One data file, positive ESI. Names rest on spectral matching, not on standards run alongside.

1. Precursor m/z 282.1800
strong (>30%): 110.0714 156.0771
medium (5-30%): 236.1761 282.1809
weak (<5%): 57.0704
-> C14H23N3O3, [M+H]+, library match (level 2). SMILES CCCCCCCC(=O)NC(Cc1c[nH]cn1)C(=O)O The spectrum does not separate it from His-C8:0 (CCCCCCCC(=O)NC(Cc1ncc[nH]1)C(=O)O). Retention time: 2.7 min.
Assigned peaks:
  110.0714 = C5H8N3+
  156.0771 = C6H10N3O2+
  236.1761 = C13H22N3O+ (CH2O2 lost)
  282.1809 = C14H24N3O3+ precursor

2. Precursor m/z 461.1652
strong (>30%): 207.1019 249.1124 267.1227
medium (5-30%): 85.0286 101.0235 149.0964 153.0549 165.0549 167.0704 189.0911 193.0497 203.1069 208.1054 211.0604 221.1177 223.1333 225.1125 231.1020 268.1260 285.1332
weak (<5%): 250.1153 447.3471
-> Ion C20H29O12+, likely [M+H]+ of C20H28O12; structure open. Confidence 0.95. Retention time: 2.7 min.
Assigned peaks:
  85.0286 = C4H5O2+
  101.0235 = C4H5O3+
  149.0964 = C10H13O+
  153.0549 = C8H9O3+
  165.0549 = C9H9O3+
  167.0704 = C9H11O3+
  189.0911 = C12H13O2+
  193.0497 = C10H9O4+
  203.1069 = C13H15O2+
  207.1019 = C12H15O3+
  211.0604 = C10H11O5+
  221.1177 = C13H17O3+
  223.1333 = C13H19O3+
  225.1125 = C12H17O4+
  231.1020 = C14H15O3+
  249.1124 = C14H17O4+
  267.1227 = C14H19O5+
  285.1332 = C14H21O6+

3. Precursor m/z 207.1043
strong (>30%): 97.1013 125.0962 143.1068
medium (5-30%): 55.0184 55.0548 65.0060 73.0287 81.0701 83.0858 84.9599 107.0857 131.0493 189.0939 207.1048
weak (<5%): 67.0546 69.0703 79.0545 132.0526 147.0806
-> Ion C9H19O3S+, likely [M+H]+ of C9H18O3S; structure open. Confidence 0.97. Retention time: 2.7 min.
Candidates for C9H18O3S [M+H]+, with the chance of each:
  C[S+]([O-])CCCCCCCC(=O)O (in silico): 0.12
  none of these: 0.88
Assigned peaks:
  55.0184 = C3H3O+
  55.0548 = C4H7+
  65.0060 = CH5OS+
  67.0546 = C5H7+
  69.0703 = C5H9+
  73.0287 = C3H5O2+
  79.0545 = C6H7+
  81.0701 = C6H9+
  83.0858 = C6H11+
  97.1013 = C7H13+
  107.0857 = C8H11+
  125.0962 = C8H13O+ (CH6O2S lost)
  143.1068 = C8H15O2+ (CH4OS lost)
  189.0939 = C9H17O2S+ (H2O lost)
  207.1048 = C9H19O3S+ precursor

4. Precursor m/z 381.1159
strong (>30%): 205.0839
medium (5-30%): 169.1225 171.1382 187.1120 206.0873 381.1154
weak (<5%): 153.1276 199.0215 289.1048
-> Ion C16H22NaO9+, likely [M+Na]+ of C16H22O9; structure open. Confidence 0.99. Retention time: 2.8 min.
Assigned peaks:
  153.1276 = C10H17O+
  169.1225 = C10H17O2+
  171.1382 = C10H19O2+
  187.1120 = C13H15O+
  199.0215 = C6H8NaO6+
  205.0839 = C10H14NaO3+
  289.1048 = C14H18NaO5+ (C2H4O4 lost)
  381.1154 = C16H22NaO9+ precursor

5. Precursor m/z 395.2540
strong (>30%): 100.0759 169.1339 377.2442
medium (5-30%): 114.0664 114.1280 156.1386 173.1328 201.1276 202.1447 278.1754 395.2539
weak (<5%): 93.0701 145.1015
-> Tentative composition C21H35N2O5+. Confidence 0.73. Retention time: 2.8 min.
Assigned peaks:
  93.0701 = C7H9+
  100.0759 = C5H10NO+
  114.1280 = C7H16N+
  145.1015 = C11H13+
  156.1386 = C9H18NO+
  169.1339 = C9H17N2O+
  173.1328 = C13H17+
  201.1276 = C14H17O+
  202.1447 = C10H20NO3+
  278.1754 = C16H24NO3+
  377.2442 = C21H33N2O4+ (H2O lost)
  395.2539 = C21H35N2O5+ precursor

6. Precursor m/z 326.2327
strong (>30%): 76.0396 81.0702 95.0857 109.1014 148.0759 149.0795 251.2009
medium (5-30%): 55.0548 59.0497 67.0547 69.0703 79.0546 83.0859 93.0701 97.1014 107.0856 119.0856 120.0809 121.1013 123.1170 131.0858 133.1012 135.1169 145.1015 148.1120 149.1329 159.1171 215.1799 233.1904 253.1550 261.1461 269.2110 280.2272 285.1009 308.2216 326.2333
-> Ion formula C18H32NO4+; adduct and structure open. Likely class: Carboxylic acids and derivatives. Confidence 0.99. Retention time: 2.8 min.
Assigned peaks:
  55.0548 = C4H7+
  59.0497 = C3H7O+
  67.0547 = C5H7+
  69.0703 = C5H9+
  76.0396 = C2H6NO2+
  79.0546 = C6H7+
  81.0702 = C6H9+
  83.0859 = C6H11+
  93.0701 = C7H9+
  95.0857 = C7H11+
  97.1014 = C7H13+
  107.0856 = C8H11+
  109.1014 = C8H13+
  119.0856 = C9H11+
  120.0809 = C8H10N+
  121.1013 = C9H13+
  123.1170 = C9H15+
  131.0858 = C10H11+
  133.1012 = C10H13+
  135.1169 = C10H15+
  145.1015 = C11H13+
  148.0759 = C9H10NO+
  148.1120 = C10H14N+
  149.1329 = C11H17+
  159.1171 = C12H15+
  215.1799 = C16H23+
  233.1904 = C16H25O+ (C2H7NO3 lost)
  251.2009 = C16H27O2+ (C2H5NO2 lost)
  269.2110 = C16H29O3+ (C2H3NO lost)
  280.2272 = C17H30NO2+ (CH2O2 lost)
  308.2216 = C18H30NO3+ (H2O lost)
  326.2333 = C18H32NO4+ precursor

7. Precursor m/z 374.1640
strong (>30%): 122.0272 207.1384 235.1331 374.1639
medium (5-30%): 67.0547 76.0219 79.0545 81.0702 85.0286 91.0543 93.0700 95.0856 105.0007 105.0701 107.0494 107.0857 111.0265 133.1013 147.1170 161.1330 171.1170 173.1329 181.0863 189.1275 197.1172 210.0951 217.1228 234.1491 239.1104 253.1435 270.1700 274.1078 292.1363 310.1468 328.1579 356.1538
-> Ion formula C17H28NO6S+; adduct and structure open. Likely class: Carboxylic acids and derivatives. Confidence 0.99. Retention time: 2.9 min.
Assigned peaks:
  67.0547 = C5H7+
  76.0219 = C2H6NS+
  79.0545 = C6H7+
  81.0702 = C6H9+
  85.0286 = C4H5O2+
  91.0543 = C7H7+
  93.0700 = C7H9+
  95.0856 = C7H11+
  105.0007 = C3H5O2S+
  105.0701 = C8H9+
  107.0494 = C7H7O+
  107.0857 = C8H11+
  111.0265 = C6H7S+
  122.0272 = C3H8NO2S+
  133.1013 = C10H13+
  147.1170 = C11H15+
  161.1330 = C12H17+
  171.1170 = C13H15+
  173.1329 = C13H17+
  181.0863 = C10H13O3+
  189.1275 = C13H17O+
  197.1172 = C11H17O3+
  207.1384 = C13H19O2+
  210.0951 = C11H16NOS+
  217.1228 = C14H17O2+
  234.1491 = C14H20NO2+
  235.1331 = C14H19O3+
  239.1104 = C13H19O2S+
  253.1435 = C14H21O4+
  270.1700 = C14H24NO4+
  274.1078 = C15H16NO4+
  292.1363 = C16H22NO2S+ (CH6O4 lost)
  310.1468 = C16H24NO3S+ (CH2O2 + H2O lost)
  328.1579 = C16H26NO4S+ (CH2O2 lost)
  356.1538 = C17H26NO5S+ (H2O lost)
  374.1639 = C17H28NO6S+ precursor

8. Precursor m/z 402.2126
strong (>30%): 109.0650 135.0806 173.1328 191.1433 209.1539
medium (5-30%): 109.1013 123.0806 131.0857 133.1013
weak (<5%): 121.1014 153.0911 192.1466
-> Ion C19H32NO8+, likely [M+NH4]+ of C19H28O8; structure open. Confidence 0.91. Retention time: 2.9 min.
Assigned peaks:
  109.0650 = C7H9O+
  109.1013 = C8H13+
  121.1014 = C9H13+
  123.0806 = C8H11O+
  131.0857 = C10H11+
  133.1013 = C10H13+
  135.0806 = C9H11O+
  153.0911 = C9H13O2+
  173.1328 = C13H17+
  191.1433 = C13H19O+
  209.1539 = C13H21O2+

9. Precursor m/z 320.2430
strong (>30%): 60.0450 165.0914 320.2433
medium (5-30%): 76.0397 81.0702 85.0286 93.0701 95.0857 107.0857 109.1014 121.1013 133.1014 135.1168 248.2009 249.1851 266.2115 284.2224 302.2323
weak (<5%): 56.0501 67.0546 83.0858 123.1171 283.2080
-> Ion C16H34NO5+, likely [M+H]+ of C16H33NO5; structure open. Confidence 0.94. Retention time: 2.9 min.
Candidates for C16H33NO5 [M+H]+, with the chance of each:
  OCCCCC(O)CCCCCCC1NC(CO)C(O)C1O (in silico): 0.05
  OCCCC(O)CCCCCCCC1NC(CO)C(O)C1O (in silico): 0.05
  none of these: 0.90
Assigned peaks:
  56.0501 = C3H6N+
  60.0450 = C2H6NO+
  67.0546 = C5H7+
  76.0397 = C2H6NO2+
  81.0702 = C6H9+
  83.0858 = C6H11+
  85.0286 = C4H5O2+
  93.0701 = C7H9+
  95.0857 = C7H11+
  107.0857 = C8H11+
  109.1014 = C8H13+
  121.1013 = C9H13+
  123.1171 = C9H15+
  133.1014 = C10H13+
  135.1168 = C10H15+
  165.0914 = C10H13O2+
  248.2009 = C16H26NO+ (H8O4 lost)
  249.1851 = C16H25O2+ (H9NO3 lost)
  266.2115 = C16H28NO2+ (3 H2O lost)
  284.2224 = C16H30NO3+ (2 H2O lost)
  302.2323 = C16H32NO4+ (H2O lost)
  320.2433 = C16H34NO5+ precursor

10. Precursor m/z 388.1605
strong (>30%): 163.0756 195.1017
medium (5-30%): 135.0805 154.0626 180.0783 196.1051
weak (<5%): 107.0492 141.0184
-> Ion C17H26NO9+, likely [M+NH4]+ of C17H22O9; structure open. Likely class: Organooxygen compounds. Confidence 1.00. Retention time: 2.9 min.
Candidates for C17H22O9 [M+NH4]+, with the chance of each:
  C=CCc1cc(OC)c(OC2OC(C(=O)O)C(O)C(O)C2O)c(OC)c1 (in silico): 0.16
  C=CCc1cc(OC)c(OC)c(OC2OC(C(=O)O)C(O)C(O)C2O)c1 (in silico): 0.04
  none of these: 0.80
Assigned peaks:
  107.0492 = C7H7O+
  135.0805 = C9H11O+
  141.0184 = C6H5O4+
  154.0626 = C8H10O3+•
  163.0756 = C10H11O2+
  180.0783 = C10H12O3+•
  195.1017 = C11H15O3+

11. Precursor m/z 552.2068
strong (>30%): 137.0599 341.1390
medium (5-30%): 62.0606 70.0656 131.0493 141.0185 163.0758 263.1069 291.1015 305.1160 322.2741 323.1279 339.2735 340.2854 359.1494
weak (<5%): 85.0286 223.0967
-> Ion C26H34NO12+, likely [M+NH4]+ of C26H30O12; structure open. Likely class: Lignan glycosides. Confidence 0.96. Retention time: 2.9 min.
Assigned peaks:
  85.0286 = C4H5O2+
  131.0493 = C9H7O+
  137.0599 = C8H9O2+
  141.0185 = C6H5O4+
  163.0758 = C10H11O2+
  223.0967 = C12H15O4+
  263.1069 = C18H15O2+
  291.1015 = C19H15O3+
  323.1279 = C20H19O4+
  341.1390 = C20H21O5+
  359.1494 = C20H23O6+

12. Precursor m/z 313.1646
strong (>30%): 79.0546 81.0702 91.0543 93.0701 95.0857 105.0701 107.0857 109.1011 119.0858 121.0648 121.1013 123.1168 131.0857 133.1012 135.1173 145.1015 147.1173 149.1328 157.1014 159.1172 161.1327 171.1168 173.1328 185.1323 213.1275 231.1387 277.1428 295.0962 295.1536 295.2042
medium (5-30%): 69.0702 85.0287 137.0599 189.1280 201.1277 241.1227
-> Ion C16H25O6+, likely [M+H]+ of C16H24O6; structure open. Confidence 0.74. Retention time: 2.9 min.
Assigned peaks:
  69.0702 = C5H9+
  79.0546 = C6H7+
  81.0702 = C6H9+
  85.0287 = C4H5O2+
  91.0543 = C7H7+
  93.0701 = C7H9+
  95.0857 = C7H11+
  105.0701 = C8H9+
  107.0857 = C8H11+
  109.1011 = C8H13+
  119.0858 = C9H11+
  121.0648 = C8H9O+
  121.1013 = C9H13+
  123.1168 = C9H15+
  131.0857 = C10H11+
  133.1012 = C10H13+
  135.1173 = C10H15+
  137.0599 = C8H9O2+
  145.1015 = C11H13+
  147.1173 = C11H15+
  149.1328 = C11H17+
  157.1014 = C12H13+
  159.1172 = C12H15+
  161.1327 = C12H17+
  171.1168 = C13H15+
  173.1328 = C13H17+
  185.1323 = C14H17+
  189.1280 = C13H17O+
  201.1277 = C14H17O+
  213.1275 = C15H17O+
  231.1387 = C15H19O2+ (CH6O4 lost)
  241.1227 = C16H17O2+ (H8O4 lost)
  277.1428 = C16H21O4+ (2 H2O lost)
  295.1536 = C16H23O5+ (H2O lost)

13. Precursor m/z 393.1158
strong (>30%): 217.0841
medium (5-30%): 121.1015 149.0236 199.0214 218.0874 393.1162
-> Ion C17H22NaO9+, likely [M+Na]+ of C17H22O9; structure open. Confidence 0.95. Retention time: 3.0 min.
Assigned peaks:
  121.1015 = C9H13+
  149.0236 = C8H5O3+
  199.0214 = C6H8NaO6+
  217.0841 = C11H14NaO3+
  393.1162 = C17H22NaO9+ precursor

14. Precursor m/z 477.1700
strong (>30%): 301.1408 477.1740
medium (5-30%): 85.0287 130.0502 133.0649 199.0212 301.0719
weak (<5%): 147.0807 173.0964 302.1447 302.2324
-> Ion C22H30NaO10+, likely [M+Na]+ of C22H30O10; structure open. Confidence 0.93. Retention time: 3.1 min.
Assigned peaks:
  85.0287 = C4H5O2+
  133.0649 = C9H9O+
  147.0807 = C10H11O+
  173.0964 = C12H13O+
  199.0212 = C6H8NaO6+
  301.1408 = C16H22NaO4+
  477.1740 = C22H30NaO10+ precursor

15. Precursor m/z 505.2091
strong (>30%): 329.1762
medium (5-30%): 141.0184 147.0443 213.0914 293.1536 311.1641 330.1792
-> Ion C26H33O10+, likely [M+H]+ of C26H32O10; structure open. Confidence 0.93. Retention time: 3.1 min.
Assigned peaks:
  141.0184 = C6H5O4+
  147.0443 = C9H7O2+
  213.0914 = C14H13O2+
  293.1536 = C20H21O2+
  311.1641 = C20H23O3+
  329.1762 = C20H25O4+

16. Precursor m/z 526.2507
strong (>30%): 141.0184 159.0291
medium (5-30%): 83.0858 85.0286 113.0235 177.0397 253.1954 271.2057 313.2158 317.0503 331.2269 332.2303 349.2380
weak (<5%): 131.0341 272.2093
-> Ion C22H40NO13+, likely [M+NH4]+ of C22H36O13; structure open. Confidence 0.92. Retention time: 3.1 min.
Assigned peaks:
  83.0858 = C6H11+
  85.0286 = C4H5O2+
  113.0235 = C5H5O3+
  131.0341 = C5H7O4+
  141.0184 = C6H5O4+
  159.0291 = C6H7O5+
  177.0397 = C6H9O6+
  253.1954 = C19H25+
  271.2057 = C19H27O+
  313.2158 = C21H29O2+
  331.2269 = C21H31O3+
  349.2380 = C21H33O4+

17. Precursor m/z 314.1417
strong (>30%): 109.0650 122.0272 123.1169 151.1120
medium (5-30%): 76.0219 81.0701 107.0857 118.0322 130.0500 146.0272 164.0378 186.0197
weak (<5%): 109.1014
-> Ion C15H24NO4S+, likely [M+H]+ of C15H23NO4S; structure open. Likely class: Carboxylic acids and derivatives. Confidence 0.91. Retention time: 3.1 min.
Assigned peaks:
  76.0219 = C2H6NS+
  81.0701 = C6H9+
  107.0857 = C8H11+
  109.0650 = C7H9O+
  109.1014 = C8H13+
  118.0322 = C4H8NOS+
  122.0272 = C3H8NO2S+
  123.1169 = C9H15+
  130.0500 = C5H8NO3+
  146.0272 = C5H8NO2S+
  151.1120 = C10H15O+
  164.0378 = C5H10NO3S+

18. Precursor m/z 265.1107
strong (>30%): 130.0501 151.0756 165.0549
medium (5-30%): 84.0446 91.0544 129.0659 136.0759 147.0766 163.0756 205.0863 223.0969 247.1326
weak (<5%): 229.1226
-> Ion formula C11H21O5S+; adduct and structure open. Another ion of the same compound would help confirm this. Confidence 0.91. Retention time: 3.1 min.
Assigned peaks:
  91.0544 = C7H7+
  151.0756 = C9H11O2+
  163.0756 = C10H11O2+
  165.0549 = C9H9O3+

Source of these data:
Organism or sample type: Homo sapiens
Mass spectrometer: Q Exactive
Method: C18 positive ESI, Q Exactive
Material: urine
Extract: methanol
Clinical group: healthy
Dataset: Amerindians UrbanizationGradient
